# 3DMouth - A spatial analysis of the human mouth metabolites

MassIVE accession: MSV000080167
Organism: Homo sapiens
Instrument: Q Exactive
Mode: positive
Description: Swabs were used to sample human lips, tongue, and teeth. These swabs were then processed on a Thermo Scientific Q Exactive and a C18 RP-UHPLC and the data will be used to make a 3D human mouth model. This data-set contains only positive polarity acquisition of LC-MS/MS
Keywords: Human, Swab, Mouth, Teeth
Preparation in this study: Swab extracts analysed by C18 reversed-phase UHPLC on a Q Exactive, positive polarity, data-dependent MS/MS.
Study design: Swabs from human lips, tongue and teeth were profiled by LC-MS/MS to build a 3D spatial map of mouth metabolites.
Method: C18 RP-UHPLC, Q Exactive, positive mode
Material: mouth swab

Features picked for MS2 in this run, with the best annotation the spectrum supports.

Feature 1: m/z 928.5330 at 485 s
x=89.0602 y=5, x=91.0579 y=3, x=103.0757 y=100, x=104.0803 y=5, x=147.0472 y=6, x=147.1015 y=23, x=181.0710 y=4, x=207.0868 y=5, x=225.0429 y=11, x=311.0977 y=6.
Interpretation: Not annotated.

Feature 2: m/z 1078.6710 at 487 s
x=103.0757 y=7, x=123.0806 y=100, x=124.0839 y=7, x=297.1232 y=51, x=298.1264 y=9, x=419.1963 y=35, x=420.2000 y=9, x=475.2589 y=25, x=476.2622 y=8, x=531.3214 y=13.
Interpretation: No confident match or formula.

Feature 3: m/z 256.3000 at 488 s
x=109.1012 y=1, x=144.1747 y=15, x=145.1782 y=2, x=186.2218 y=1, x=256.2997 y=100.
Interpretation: Ion formula C17H38N+; adduct and structure open. Likely class: Organonitrogen compounds.
Assigned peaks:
256.2997: precursor
186.2218: C12H28N+ (loss of C5H10)
144.1747: C9H22N+ (loss of C8H16)

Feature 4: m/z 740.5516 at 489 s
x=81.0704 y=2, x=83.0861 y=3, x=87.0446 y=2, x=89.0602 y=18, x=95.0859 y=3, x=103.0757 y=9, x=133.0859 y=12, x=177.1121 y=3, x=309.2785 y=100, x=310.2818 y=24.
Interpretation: Likely formula C38H74O12 ([M+NH4]+, ion C38H78NO12+). Likely class: Fatty Acyls.
Assigned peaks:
309.2785: C20H37O2+
103.0757: C5H11O2+
89.0602: C4H9O2+
Candidates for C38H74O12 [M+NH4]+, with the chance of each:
CCCCCCCCC=CCCCCCCCC(=O)OCCOCCOCCOCCOCCOCCOCCOCCOCCOCCO (in silico) (22%)
none of these (78%)

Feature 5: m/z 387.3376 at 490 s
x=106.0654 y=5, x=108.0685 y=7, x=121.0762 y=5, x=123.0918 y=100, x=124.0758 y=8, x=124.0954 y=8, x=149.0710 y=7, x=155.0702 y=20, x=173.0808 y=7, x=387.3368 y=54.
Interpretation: Likely formula C25H42N2O ([M+H]+, ion C25H43N2O+). Likely class: Benzene and substituted derivatives.
Assigned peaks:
387.3368: precursor
149.0710: C8H9N2O+
124.0758: C7H10NO+
123.0918: C7H11N2+
121.0762: C7H9N2+
106.0654: C7H8N+

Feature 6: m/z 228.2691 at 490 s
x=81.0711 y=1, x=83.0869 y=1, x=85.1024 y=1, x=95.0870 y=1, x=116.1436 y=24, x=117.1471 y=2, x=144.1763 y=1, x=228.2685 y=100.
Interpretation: Ion formula C15H34N+; adduct and structure open. Likely class: Organonitrogen compounds.
Assigned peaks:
228.2685: precursor
116.1436: C7H18N+ (loss of C8H16)

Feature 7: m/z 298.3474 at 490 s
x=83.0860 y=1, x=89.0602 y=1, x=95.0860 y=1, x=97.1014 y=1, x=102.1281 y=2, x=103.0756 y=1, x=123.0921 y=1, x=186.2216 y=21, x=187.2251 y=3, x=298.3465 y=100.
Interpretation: Ion formula C20H44N+; adduct and structure open. Likely class: Organonitrogen compounds.
Assigned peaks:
298.3465: precursor
186.2216: C12H28N+ (loss of C8H16)
102.1281: C6H16N+ (loss of C14H28)
97.1014: C7H13+
83.0860: C6H11+

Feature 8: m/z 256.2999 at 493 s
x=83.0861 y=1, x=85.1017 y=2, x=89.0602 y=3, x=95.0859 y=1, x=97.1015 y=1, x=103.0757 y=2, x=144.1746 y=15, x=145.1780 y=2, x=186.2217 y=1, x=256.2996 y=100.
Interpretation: Ion formula C17H38N+; adduct and structure open. Likely class: Organonitrogen compounds.
Assigned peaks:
256.2996: precursor
186.2217: C12H28N+ (loss of C5H10)
144.1746: C9H22N+ (loss of C8H16)
97.1015: C7H13+ (loss of C10H25N)
85.1017: C6H13+ (loss of C11H25N)
83.0861: C6H11+ (loss of C11H27N)

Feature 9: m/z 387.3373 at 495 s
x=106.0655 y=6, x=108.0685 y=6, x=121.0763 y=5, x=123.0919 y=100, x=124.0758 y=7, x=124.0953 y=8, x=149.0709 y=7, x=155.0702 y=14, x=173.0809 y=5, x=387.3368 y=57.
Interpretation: Likely formula C25H42N2O ([M+H]+, ion C25H43N2O+). Likely class: Benzene and substituted derivatives.
Assigned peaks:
387.3368: precursor
149.0709: C8H9N2O+
124.0758: C7H10NO+
123.0919: C7H11N2+
121.0763: C7H9N2+
106.0655: C7H8N+

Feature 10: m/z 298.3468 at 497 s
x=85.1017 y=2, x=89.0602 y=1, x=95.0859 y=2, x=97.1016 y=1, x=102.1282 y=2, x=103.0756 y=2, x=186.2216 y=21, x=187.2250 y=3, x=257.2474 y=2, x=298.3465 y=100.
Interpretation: Ion formula C20H44N+; adduct and structure open. Likely class: Organonitrogen compounds.
Assigned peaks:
298.3465: precursor
186.2216: C12H28N+ (loss of C8H16)
102.1282: C6H16N+ (loss of C14H28)
97.1016: C7H13+
85.1017: C6H13+

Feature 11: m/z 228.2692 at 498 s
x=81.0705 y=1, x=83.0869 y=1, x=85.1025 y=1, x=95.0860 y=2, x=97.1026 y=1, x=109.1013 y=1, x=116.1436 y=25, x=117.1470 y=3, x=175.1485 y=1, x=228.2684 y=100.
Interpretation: Ion formula C15H34N+; adduct and structure open. Likely class: Organonitrogen compounds.
Assigned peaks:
228.2684: precursor
116.1436: C7H18N+ (loss of C8H16)
83.0869: C6H11+ (loss of C9H23N)

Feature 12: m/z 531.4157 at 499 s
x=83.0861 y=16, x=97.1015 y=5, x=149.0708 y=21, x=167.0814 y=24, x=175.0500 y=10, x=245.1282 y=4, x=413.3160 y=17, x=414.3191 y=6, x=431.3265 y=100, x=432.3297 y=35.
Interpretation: Likely formula C32H54N2O4 ([M+H]+, ion C32H55N2O4+).
Assigned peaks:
413.3160: C26H41N2O2+ (loss of C6H14O2)
175.0500: C9H7N2O2+
167.0814: C8H11N2O2+
149.0708: C8H9N2O+
97.1015: C7H13+
83.0861: C6H11+

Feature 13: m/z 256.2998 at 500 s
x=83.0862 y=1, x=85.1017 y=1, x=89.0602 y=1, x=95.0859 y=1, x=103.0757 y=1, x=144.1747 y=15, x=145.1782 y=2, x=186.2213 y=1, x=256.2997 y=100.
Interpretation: Ion formula C17H38N+; adduct and structure open. Likely class: Organonitrogen compounds.
Assigned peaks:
256.2997: precursor
186.2213: C12H28N+ (loss of C5H10)
144.1747: C9H22N+ (loss of C8H16)
85.1017: C6H13+ (loss of C11H25N)
83.0862: C6H11+ (loss of C11H27N)

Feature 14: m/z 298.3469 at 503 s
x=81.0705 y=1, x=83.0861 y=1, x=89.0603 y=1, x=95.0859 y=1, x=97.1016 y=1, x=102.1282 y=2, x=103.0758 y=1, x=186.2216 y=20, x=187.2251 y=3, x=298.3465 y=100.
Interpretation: Ion formula C20H44N+; adduct and structure open. Likely class: Organonitrogen compounds.
Assigned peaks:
298.3465: precursor
186.2216: C12H28N+ (loss of C8H16)
102.1282: C6H16N+ (loss of C14H28)
97.1016: C7H13+
83.0861: C6H11+

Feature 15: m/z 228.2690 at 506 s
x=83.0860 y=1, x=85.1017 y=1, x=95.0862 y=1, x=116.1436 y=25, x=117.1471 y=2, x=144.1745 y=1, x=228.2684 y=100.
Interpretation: Ion formula C15H34N+; adduct and structure open. Likely class: Organonitrogen compounds.
Assigned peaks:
228.2684: precursor
116.1436: C7H18N+ (loss of C8H16)

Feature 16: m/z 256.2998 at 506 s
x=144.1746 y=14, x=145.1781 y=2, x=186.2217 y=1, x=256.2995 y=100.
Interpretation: Ion formula C17H38N+; adduct and structure open. Likely class: Organonitrogen compounds.
Assigned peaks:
256.2995: precursor
186.2217: C12H28N+ (loss of C5H10)
144.1746: C9H22N+ (loss of C8H16)

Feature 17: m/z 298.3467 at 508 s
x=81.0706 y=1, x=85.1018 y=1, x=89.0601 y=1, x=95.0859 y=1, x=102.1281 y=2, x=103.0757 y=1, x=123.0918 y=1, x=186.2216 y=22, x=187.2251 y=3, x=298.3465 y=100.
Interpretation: Ion formula C20H44N+; adduct and structure open. Likely class: Organonitrogen compounds.
Assigned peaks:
298.3465: precursor
186.2216: C12H28N+ (loss of C8H16)
102.1281: C6H16N+ (loss of C14H28)

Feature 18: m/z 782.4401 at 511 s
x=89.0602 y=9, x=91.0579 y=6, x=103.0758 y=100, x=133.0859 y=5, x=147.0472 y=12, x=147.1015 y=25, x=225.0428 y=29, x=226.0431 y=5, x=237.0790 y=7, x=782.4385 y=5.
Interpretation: No confident match or formula.

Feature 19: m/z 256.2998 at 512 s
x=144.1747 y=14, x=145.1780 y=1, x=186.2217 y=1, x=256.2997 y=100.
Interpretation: Ion formula C17H38N+; adduct and structure open. Likely class: Organonitrogen compounds.
Assigned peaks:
256.2997: precursor
186.2217: C12H28N+ (loss of C5H10)
144.1747: C9H22N+ (loss of C8H16)

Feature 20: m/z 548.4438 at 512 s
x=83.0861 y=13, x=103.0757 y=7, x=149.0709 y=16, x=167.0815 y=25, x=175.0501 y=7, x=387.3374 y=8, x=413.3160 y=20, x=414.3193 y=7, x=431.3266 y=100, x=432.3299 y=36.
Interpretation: Likely formula C32H54N2O4 ([M+NH4]+, ion C32H58N3O4+).
Assigned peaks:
431.3266: C26H43N2O3+ (loss of C6H15NO)
387.3374: C25H43N2O+ (loss of C7H15NO3)
175.0501: C9H7N2O2+
167.0815: C8H11N2O2+
149.0709: C8H9N2O+
103.0757: C5H11O2+
83.0861: C6H11+

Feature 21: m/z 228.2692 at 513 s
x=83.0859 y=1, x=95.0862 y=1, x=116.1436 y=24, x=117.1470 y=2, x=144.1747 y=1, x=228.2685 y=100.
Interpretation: Ion formula C15H34N+; adduct and structure open. Likely class: Organonitrogen compounds.
Assigned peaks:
228.2685: precursor
116.1436: C7H18N+ (loss of C8H16)

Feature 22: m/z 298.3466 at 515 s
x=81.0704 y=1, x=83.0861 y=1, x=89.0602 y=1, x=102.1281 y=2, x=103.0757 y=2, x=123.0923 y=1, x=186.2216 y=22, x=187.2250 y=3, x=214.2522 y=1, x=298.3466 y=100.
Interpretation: Ion formula C20H44N+; adduct and structure open. Likely class: Organonitrogen compounds.
Assigned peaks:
298.3466: precursor
186.2216: C12H28N+ (loss of C8H16)
102.1281: C6H16N+ (loss of C14H28)

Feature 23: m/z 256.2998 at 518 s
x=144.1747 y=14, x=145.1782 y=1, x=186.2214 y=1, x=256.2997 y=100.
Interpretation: Ion formula C17H38N+; adduct and structure open. Likely class: Organonitrogen compounds.
Assigned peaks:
256.2997: precursor
186.2214: C12H28N+ (loss of C5H10)
144.1747: C9H22N+ (loss of C8H16)

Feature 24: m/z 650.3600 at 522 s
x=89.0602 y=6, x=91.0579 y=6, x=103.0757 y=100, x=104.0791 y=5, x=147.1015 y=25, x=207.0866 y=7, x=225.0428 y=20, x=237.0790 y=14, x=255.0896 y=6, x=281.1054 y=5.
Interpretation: Unassigned.

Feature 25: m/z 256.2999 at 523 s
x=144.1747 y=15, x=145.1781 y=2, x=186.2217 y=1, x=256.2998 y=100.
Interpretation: Ion formula C17H38N+; adduct and structure open. Likely class: Organonitrogen compounds.
Assigned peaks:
256.2998: precursor
186.2217: C12H28N+ (loss of C5H10)
144.1747: C9H22N+ (loss of C8H16)

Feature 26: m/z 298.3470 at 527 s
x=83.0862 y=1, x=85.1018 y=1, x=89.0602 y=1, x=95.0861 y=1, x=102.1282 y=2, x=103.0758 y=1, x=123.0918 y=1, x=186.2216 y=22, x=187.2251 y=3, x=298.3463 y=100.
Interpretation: Ion formula C20H44N+; adduct and structure open. Likely class: Organonitrogen compounds.
Assigned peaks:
298.3463: precursor
186.2216: C12H28N+ (loss of C8H16)
102.1282: C6H16N+ (loss of C14H28)

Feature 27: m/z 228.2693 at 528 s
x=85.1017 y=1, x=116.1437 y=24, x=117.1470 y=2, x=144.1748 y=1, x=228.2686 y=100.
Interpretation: Ion formula C15H34N+; adduct and structure open. Likely class: Organonitrogen compounds.
Assigned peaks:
228.2686: precursor
116.1437: C7H18N+ (loss of C8H16)

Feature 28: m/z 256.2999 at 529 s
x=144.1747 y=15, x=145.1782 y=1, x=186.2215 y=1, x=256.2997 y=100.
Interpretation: Ion formula C17H38N+; adduct and structure open. Likely class: Organonitrogen compounds.
Assigned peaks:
256.2997: precursor
186.2215: C12H28N+ (loss of C5H10)
144.1747: C9H22N+ (loss of C8H16)

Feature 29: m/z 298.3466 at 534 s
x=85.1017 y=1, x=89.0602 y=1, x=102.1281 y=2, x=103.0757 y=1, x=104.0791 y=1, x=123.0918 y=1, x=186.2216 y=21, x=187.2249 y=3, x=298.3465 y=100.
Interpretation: Ion formula C20H44N+; adduct and structure open. Likely class: Organonitrogen compounds.
Assigned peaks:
298.3465: precursor
186.2216: C12H28N+ (loss of C8H16)
102.1281: C6H16N+ (loss of C14H28)

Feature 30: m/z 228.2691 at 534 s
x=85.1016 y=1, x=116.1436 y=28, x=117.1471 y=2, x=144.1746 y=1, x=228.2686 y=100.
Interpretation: Ion formula C15H34N+; adduct and structure open. Likely class: Organonitrogen compounds.
Assigned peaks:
228.2686: precursor
116.1436: C7H18N+ (loss of C8H16)

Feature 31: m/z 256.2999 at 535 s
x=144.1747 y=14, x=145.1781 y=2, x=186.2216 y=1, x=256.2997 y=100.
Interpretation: Ion formula C17H38N+; adduct and structure open. Likely class: Organonitrogen compounds.
Assigned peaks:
256.2997: precursor
186.2216: C12H28N+ (loss of C5H10)
144.1747: C9H22N+ (loss of C8H16)

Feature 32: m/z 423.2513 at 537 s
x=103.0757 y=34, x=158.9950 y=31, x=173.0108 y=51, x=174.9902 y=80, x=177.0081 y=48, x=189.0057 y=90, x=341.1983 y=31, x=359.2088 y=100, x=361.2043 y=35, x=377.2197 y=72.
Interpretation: Unknown.

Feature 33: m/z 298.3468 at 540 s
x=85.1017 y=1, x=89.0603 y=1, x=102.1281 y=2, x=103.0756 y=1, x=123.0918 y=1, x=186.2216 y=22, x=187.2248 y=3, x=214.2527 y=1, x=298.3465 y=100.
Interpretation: Ion formula C20H44N+; adduct and structure open. Likely class: Organonitrogen compounds.
Assigned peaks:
298.3465: precursor
186.2216: C12H28N+ (loss of C8H16)
102.1281: C6H16N+ (loss of C14H28)

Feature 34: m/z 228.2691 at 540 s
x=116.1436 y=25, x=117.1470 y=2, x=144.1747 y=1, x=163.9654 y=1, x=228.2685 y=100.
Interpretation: Ion formula C15H34N+; adduct and structure open. Likely class: Organonitrogen compounds.
Assigned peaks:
228.2685: precursor
116.1436: C7H18N+ (loss of C8H16)

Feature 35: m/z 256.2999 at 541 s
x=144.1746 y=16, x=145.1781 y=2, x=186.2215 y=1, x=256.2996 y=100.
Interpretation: Ion formula C17H38N+; adduct and structure open. Likely class: Organonitrogen compounds.
Assigned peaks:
256.2996: precursor
186.2215: C12H28N+ (loss of C5H10)
144.1746: C9H22N+ (loss of C8H16)

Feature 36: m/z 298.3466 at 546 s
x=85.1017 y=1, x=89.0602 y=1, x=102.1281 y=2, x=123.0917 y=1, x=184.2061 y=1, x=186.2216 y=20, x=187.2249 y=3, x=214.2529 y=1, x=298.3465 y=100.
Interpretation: Ion formula C20H44N+; adduct and structure open. Likely class: Organonitrogen compounds.
Assigned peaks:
298.3465: precursor
214.2529: C14H32N+ (loss of C6H12)
186.2216: C12H28N+ (loss of C8H16)
102.1281: C6H16N+ (loss of C14H28)

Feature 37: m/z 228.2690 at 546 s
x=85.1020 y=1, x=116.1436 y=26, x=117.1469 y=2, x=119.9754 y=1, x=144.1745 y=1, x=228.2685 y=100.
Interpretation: Ion formula C15H34N+; adduct and structure open. Likely class: Organonitrogen compounds.
Assigned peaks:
228.2685: precursor
116.1436: C7H18N+ (loss of C8H16)

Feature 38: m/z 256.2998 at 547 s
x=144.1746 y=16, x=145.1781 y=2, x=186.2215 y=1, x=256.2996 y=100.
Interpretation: Ion formula C17H38N+; adduct and structure open. Likely class: Organonitrogen compounds.
Assigned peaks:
256.2996: precursor
186.2215: C12H28N+ (loss of C5H10)
144.1746: C9H22N+ (loss of C8H16)
